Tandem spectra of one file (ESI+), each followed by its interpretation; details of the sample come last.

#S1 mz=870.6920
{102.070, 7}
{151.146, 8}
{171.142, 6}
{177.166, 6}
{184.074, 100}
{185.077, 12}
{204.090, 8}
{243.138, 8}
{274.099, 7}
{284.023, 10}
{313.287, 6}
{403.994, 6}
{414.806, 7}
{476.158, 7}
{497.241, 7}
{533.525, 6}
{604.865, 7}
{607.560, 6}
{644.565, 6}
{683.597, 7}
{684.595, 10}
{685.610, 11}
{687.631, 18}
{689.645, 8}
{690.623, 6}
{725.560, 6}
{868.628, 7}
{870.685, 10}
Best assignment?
PC 42:2, C50H96NO8P, [M+H]+; phosphatidylcholine by its class-specific fragments. tR 12.5 min.
Peak assignments: m/z 870.685 precursor | m/z 689.645 C45H85O4+ | m/z 687.631 C45H83O4+ | m/z 685.610 C45H81O4+ | m/z 533.525 C36H69O2+ | m/z 313.287 C23H37+ | m/z 243.138 C16H19O2+ | m/z 184.074 C5H15NO4P+

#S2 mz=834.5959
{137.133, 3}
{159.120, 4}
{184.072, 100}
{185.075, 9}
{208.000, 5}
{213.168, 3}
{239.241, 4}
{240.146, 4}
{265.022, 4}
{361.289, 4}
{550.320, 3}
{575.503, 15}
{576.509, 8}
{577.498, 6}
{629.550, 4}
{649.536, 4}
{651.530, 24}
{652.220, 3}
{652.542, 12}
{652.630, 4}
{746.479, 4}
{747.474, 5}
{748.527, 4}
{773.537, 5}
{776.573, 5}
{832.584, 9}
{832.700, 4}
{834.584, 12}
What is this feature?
Lipid: PC 40:6 (C48H84NO8P, [M+H]+). tR 13.4 min.
Peak assignments: m/z 748.527 C43H75NO7P+ (C5H10O lost) | m/z 575.503 C37H67O4+ | m/z 208.000 C5H7NO6P+ | m/z 184.072 C5H15NO4P+

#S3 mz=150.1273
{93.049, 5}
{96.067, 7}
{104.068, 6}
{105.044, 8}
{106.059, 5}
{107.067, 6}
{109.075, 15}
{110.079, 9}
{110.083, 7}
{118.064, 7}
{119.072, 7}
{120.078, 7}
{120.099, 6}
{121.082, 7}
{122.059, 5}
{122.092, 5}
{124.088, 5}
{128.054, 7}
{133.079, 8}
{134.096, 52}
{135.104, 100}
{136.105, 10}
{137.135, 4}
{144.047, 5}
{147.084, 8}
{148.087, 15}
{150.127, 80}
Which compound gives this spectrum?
The ion is C10H16N+. Confidence 0.98. tR 16.2 min.
Peak assignments: m/z 150.127 precursor | m/z 134.096 C9H12N+ (CH4 lost)

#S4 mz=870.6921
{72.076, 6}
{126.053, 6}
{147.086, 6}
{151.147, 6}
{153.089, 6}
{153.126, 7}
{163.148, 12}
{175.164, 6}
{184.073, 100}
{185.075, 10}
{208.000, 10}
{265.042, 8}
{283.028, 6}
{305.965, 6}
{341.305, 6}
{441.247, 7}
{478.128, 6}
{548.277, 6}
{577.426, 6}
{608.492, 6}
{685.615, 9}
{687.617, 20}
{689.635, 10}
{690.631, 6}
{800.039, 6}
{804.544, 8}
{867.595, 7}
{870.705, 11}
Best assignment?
Fragments are those of a phosphatidylcholine. Mass fits PC 42:2, C50H96NO8P, as [M+H]+. tR 12.9 min.
Peak assignments: m/z 685.615 C45H81O4+ | m/z 577.426 C31H62O7P+ | m/z 341.305 C21H41O3+ | m/z 208.000 C5H7NO6P+ | m/z 184.073 C5H15NO4P+ | m/z 163.148 C12H19+ | m/z 153.126 C10H17O+ | m/z 151.147 C11H19+

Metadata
Sample origin: Homo sapiens
Acquired on: maXis
Method: aqueous extract, maXis
Material: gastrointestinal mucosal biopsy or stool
Title: Human dataset
Accession: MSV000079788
